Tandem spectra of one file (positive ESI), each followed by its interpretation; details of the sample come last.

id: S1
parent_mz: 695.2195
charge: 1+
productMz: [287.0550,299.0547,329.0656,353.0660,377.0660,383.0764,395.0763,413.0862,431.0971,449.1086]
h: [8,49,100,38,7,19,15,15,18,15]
Ion C32H39O17+, likely [M+H]+ of C32H38O17; structure open. Estimated probability 0.99. Retention time: 161 s.
Peak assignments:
  287.0550 C15H11O6+
  299.0547 C16H11O6+
  329.0656 C17H13O7+
  353.0660 C19H13O7+
  377.0660 C21H13O7+
  383.0764 C20H15O8+
  395.0763 C21H15O8+
  413.0862 C21H17O9+
  431.0971 C21H19O10+
  449.1086 C21H21O11+

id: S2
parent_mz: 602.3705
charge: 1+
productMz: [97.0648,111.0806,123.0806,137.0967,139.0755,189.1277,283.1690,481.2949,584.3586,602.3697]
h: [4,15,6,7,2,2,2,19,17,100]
Composition C34H52NO8+; not identified further. Estimated probability 0.92. Retention time: 189 s.
Peak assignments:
  97.0648 C6H9O+
  111.0806 C7H11O+
  123.0806 C8H11O+
  137.0967 C9H13O+
  139.0755 C8H11O2+
  189.1277 C13H17O+
  283.1690 C19H23O2+
  481.2949 C30H41O5+
  584.3586 C34H50NO7+ (loss of H2O)
  602.3697 C34H52NO8+ precursor

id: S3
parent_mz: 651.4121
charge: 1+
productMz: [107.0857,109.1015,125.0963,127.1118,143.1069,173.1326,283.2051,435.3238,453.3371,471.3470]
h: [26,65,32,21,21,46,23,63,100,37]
Composition C36H59O10+; not identified further. Estimated probability 0.98. Retention time: 196 s.
Peak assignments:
  107.0857 C8H11+
  109.1015 C8H13+
  125.0963 C8H13O+
  127.1118 C8H15O+
  143.1069 C8H15O2+
  173.1326 C13H17+
  283.2051 C20H27O+
  453.3371 C30H45O3+
  471.3470 C30H47O4+

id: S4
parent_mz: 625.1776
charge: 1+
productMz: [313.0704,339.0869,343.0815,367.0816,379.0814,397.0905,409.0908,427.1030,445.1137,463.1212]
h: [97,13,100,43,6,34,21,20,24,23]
Composition C28H33O16+; not identified further. Estimated probability 1.00. Retention time: 145 s.
Peak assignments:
  313.0704 C17H13O6+
  339.0869 C19H15O6+
  343.0815 C18H15O7+
  367.0816 C20H15O7+
  397.0905 C21H17O8+
  427.1030 C22H19O9+
  445.1137 C22H21O10+

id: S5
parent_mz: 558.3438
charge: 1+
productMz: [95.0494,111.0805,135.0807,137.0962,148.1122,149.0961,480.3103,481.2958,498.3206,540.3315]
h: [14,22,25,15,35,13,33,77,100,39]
Ion C32H48NO7+, likely [M+H]+ of C32H47NO7; structure open. Likely class: Steroids and steroid derivatives. Estimated probability 0.82. Retention time: 193 s.
Chance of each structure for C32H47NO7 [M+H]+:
  CC(=O)OC(C)(C)C=CC(=O)C(C)(O)C1C(O)CC2(C)C3CC=C4C(CC(N)C(=O)C4(C)C)C3(C)C(=O)CC12C 0.47
  not listed 0.53
Peak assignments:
  95.0494 C6H7O+
  111.0805 C7H11O+
  135.0807 C9H11O+
  137.0962 C9H13O+
  148.1122 C10H14N+
  149.0961 C10H13O+
  480.3103 C30H42NO4+ (loss of C2H6O3)
  481.2958 C30H41O5+ (loss of C2H7NO2)
  498.3206 C30H44NO5+ (loss of C2H4O2)
  540.3315 C32H46NO6+ (loss of H2O)

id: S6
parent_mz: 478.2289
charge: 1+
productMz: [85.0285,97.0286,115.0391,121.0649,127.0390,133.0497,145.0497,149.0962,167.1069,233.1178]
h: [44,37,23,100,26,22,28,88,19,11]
Ion C21H36NO11+, likely [M+NH4]+ of C21H32O11; structure open. Estimated probability 0.99. Retention time: 151 s.
Peak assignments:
  85.0285 C4H5O2+
  97.0286 C5H5O2+
  115.0391 C5H7O3+
  121.0649 C8H9O+
  127.0390 C6H7O3+
  133.0497 C5H9O4+
  145.0497 C6H9O4+
  149.0962 C10H13O+
  167.1069 C10H15O2+
  233.1178 C14H17O3+

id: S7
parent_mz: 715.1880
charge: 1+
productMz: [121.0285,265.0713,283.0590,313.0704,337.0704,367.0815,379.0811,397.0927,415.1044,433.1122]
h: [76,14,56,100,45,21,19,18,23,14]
Ion C34H35O17+, likely [M+H]+ of C34H34O17; structure open. Estimated probability 0.99. Retention time: 151 s.
Chance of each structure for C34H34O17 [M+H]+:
  O=C(OCC1OC(OC2C(c3c(O)cc4oc(-c5ccc(O)cc5)cc(=O)c4c3O)OC(CO)C(O)C2O)C(O)C(O)C1O)c1ccc(O)cc1 (in silico) 0.15
  O=C(OCC1OC(Oc2cc3oc(-c4ccc(O)cc4)cc(=O)c3c(O)c2C2OC(CO)C(O)C(O)C2O)C(O)C(O)C1O)c1ccc(O)cc1 (in silico) 0.06
  not listed 0.79
Peak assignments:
  121.0285 C7H5O2+
  265.0713 C13H13O6+
  313.0704 C17H13O6+
  337.0704 C19H13O6+
  367.0815 C20H15O7+
  379.0811 C21H15O7+
  397.0927 C21H17O8+
  433.1122 C21H21O10+

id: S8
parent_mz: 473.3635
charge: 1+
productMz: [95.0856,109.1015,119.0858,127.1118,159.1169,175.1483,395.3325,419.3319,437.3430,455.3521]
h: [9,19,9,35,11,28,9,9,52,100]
Composition C30H49O4+; not identified further. Estimated probability 1.00. Retention time: 169 s.
Peak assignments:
  95.0856 C7H11+
  109.1015 C8H13+
  119.0858 C9H11+
  127.1118 C8H15O+
  159.1169 C12H15+
  175.1483 C13H19+
  395.3325 C28H43O+ (loss of C2H6O3)
  419.3319 C30H43O+ (loss of 3 H2O)
  437.3430 C30H45O2+ (loss of 2 H2O)
  455.3521 C30H47O3+ (loss of H2O)

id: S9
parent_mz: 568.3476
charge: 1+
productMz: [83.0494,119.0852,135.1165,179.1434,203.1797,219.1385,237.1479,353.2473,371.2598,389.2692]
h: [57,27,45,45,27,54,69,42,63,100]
Composition C30H50NO9+; not identified further. Estimated probability 0.98. Retention time: 163 s.
Peak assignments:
  83.0494 C5H7O+
  119.0852 C9H11+
  135.1165 C10H15+
  179.1434 C12H19O+
  203.1797 C15H23+
  219.1385 C14H19O2+
  237.1479 C14H21O3+
  371.2598 C27H33N+•
  389.2692 C24H37O4+

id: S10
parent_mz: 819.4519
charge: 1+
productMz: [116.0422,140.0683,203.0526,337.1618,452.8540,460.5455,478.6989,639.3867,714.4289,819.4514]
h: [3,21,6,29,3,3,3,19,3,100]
Ion C42H68NaO14+, likely [M+Na]+ of C42H68O14; structure open. Estimated probability 0.97. Retention time: 191 s.
Chance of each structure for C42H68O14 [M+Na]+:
  Gratioside, CC(C)(OC1OC(CO)C(O)C(O)C1O)C1CCC(C)(C2CCC3(C)C4CC=C5C(CCC(OC6OC(CO)C(O)C(O)C6O)C5(C)C)C4(C)C(=O)CC23C)O1 0.12
  CC(=CCCC(C)(O)C1CCC2(C)C3CC=C4C(CCC(OC5OC(CO)C(O)C(O)C5O)C4(C)C)C3(C)C(=O)CC12C)COC1OC(CO)C(O)C(O)C1O 0.06
  not listed 0.82
Peak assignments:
  203.0526 C6H12NaO6+
  337.1618 C16H26NaO6+
  639.3867 C36H56NaO8+
  714.4289 C39H63NaO10+•
  819.4514 C42H68NaO14+ precursor

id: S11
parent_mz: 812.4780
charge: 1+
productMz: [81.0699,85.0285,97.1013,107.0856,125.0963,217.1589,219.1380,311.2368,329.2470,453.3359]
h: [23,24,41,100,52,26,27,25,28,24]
Ion C42H70NO14+, likely [M+NH4]+ of C42H66O14; structure open. Estimated probability 0.96. Retention time: 210 s.
Peak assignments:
  81.0699 C6H9+
  85.0285 C4H5O2+
  97.1013 C7H13+
  107.0856 C8H11+
  125.0963 C8H13O+
  217.1589 C15H21O+
  219.1380 C14H19O2+
  311.2368 C22H31O+
  329.2470 C22H33O2+
  453.3359 C30H45O3+

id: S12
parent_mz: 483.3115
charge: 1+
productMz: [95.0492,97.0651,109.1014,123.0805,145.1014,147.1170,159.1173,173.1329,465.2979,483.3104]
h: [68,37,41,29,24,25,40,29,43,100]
Composition C30H43O5+; not identified further. May be an in-source fragment. Estimated probability 1.00. Retention time: 202 s.
Peak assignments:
  95.0492 C6H7O+
  97.0651 C6H9O+
  109.1014 C8H13+
  123.0805 C8H11O+
  145.1014 C11H13+
  147.1170 C11H15+
  159.1173 C12H15+
  173.1329 C13H17+
  483.3104 C30H43O5+ precursor

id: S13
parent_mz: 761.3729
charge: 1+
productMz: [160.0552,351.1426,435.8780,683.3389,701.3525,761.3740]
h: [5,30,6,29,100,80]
Ion C38H58NaO14+, likely [M+Na]+ of C38H58O14; structure open. Estimated probability 0.98. Retention time: 206 s.
Chance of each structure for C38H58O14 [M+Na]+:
  CC(=O)OC(C)(C)C=CC(=O)C(C)(O)C1C(O)CC2(C)C3C(O)C=C4C(CC(OC5OC(CO)C(O)C(O)C5O)C(O)C4(C)C)C3(C)C(=O)CC12C (in silico) 0.10
  not listed 0.90
Peak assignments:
  683.3389 C36H52NaO11+ (loss of C2H6O3)
  761.3740 C38H58NaO14+ precursor

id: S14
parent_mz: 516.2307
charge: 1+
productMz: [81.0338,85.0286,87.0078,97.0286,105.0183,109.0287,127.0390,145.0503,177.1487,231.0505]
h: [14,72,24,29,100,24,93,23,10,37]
Ion C20H38NO14+, likely [M+NH4]+ of C20H34O14; structure open. Estimated probability 0.99. Retention time: 140 s.
Peak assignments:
  81.0338 C5H5O+
  85.0286 C4H5O2+
  87.0078 C3H3O3+
  97.0286 C5H5O2+
  105.0183 C3H5O4+
  109.0287 C6H5O2+
  127.0390 C6H7O3+
  145.0503 C6H9O4+
  177.1487 C9H21O3+
  231.0505 C9H11O7+

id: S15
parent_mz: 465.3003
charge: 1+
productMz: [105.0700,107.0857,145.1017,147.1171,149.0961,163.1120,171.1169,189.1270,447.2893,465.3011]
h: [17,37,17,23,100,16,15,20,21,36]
Composition C30H41O4+; not identified further. May be an in-source fragment. Estimated probability 1.00. Retention time: 199 s.
Peak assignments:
  105.0700 C8H9+
  107.0857 C8H11+
  145.1017 C11H13+
  147.1171 C11H15+
  149.0961 C10H13O+
  163.1120 C11H15O+
  171.1169 C13H15+
  189.1270 C13H17O+
  447.2893 C30H39O3+ (loss of H2O)
  465.3011 C30H41O4+ precursor

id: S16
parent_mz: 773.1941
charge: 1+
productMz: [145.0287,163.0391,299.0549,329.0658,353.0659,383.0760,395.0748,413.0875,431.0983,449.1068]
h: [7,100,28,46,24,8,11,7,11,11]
Ion C36H37O19+, likely [M+H]+ of C36H36O19; structure open. Estimated probability 1.00. Retention time: 139 s.
Chance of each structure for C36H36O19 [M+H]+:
  O=C(C=Cc1ccc(O)c(O)c1)OCC1OC(OC2C(c3c(O)cc4oc(-c5ccc(O)c(O)c5)cc(=O)c4c3O)OC(CO)C(O)C2O)C(O)C(O)C1O (in silico) 0.14
  O=C(C=Cc1ccc(O)c(O)c1)OCC1OC(Oc2cc3oc(-c4ccc(O)c(O)c4)cc(=O)c3c(O)c2C2OC(CO)C(O)C(O)C2O)C(O)C(O)C1O (in silico) 0.06
  not listed 0.80
Peak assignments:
  145.0287 C9H5O2+
  163.0391 C9H7O3+
  299.0549 C16H11O6+
  329.0658 C17H13O7+
  353.0659 C19H13O7+
  383.0760 C20H15O8+
  395.0748 C21H15O8+
  413.0875 C21H17O9+
  431.0983 C21H19O10+
  449.1068 C21H21O11+

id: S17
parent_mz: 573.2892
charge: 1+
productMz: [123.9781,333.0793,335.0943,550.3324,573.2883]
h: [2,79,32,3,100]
Composition C26H46NaO12+; not identified further. Estimated probability 0.91. Retention time: 164 s.
Peak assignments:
  333.0793 C11H18NaO10+
  335.0943 C11H20NaO10+
  573.2883 C26H46NaO12+ precursor

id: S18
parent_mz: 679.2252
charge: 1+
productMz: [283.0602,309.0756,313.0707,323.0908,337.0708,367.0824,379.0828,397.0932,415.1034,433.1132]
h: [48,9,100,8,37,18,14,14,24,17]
Ion C32H39O16+, likely [M+H]+ of C32H38O16; structure open. Estimated probability 0.99. Retention time: 176 s.
Peak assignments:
  283.0602 C16H11O5+
  309.0756 C18H13O5+
  313.0707 C17H13O6+
  323.0908 C19H15O5+
  337.0708 C19H13O6+
  367.0824 C20H15O7+
  379.0828 C21H15O7+
  397.0932 C21H17O8+
  415.1034 C21H19O9+
  433.1132 C21H21O10+

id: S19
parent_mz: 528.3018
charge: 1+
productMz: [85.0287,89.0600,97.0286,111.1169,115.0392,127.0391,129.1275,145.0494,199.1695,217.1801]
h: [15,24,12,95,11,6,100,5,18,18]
Ion C23H46NO12+, likely [M+NH4]+ of C23H42O12; structure open. Estimated probability 0.97. Retention time: 203 s.
Peak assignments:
  85.0287 C4H5O2+
  89.0600 C4H9O2+
  97.0286 C5H5O2+
  111.1169 C8H15+
  115.0392 C5H7O3+
  127.0391 C6H7O3+
  129.1275 C8H17O+
  145.0494 C6H9O4+
  199.1695 C12H23O2+
  217.1801 C12H25O3+

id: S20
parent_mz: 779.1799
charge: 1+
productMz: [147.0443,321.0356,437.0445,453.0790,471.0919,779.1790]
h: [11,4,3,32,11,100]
Ion C36H36NaO18+, likely [M+Na]+ of C36H36O18; structure open. Likely class: Flavonoids. Estimated probability 0.99. Retention time: 146 s.
Chance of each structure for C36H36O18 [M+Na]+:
  Isoorientin 2''-[p-coumaroyl-(->6)-glucoside], O=C(C=Cc1ccc(O)cc1)OCC1OC(OC2C(c3c(O)cc4oc(-c5ccc(O)c(O)c5)cc(=O)c4c3O)OC(CO)C(O)C2O)C(O)C(O)C1O 0.19
  not listed 0.81
Peak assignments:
  147.0443 C9H7O2+
  453.0790 C21H18NaO10+
  471.0919 C23H19O11+
  779.1790 C36H36NaO18+ precursor

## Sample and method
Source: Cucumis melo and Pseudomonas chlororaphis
Instrument: Q Exactive
Preparation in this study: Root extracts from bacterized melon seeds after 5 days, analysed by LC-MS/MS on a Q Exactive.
Time: 5 days
Setting: root position: inicio
Material: seed root
Strain: 3610
Study: Bacterized roots 3
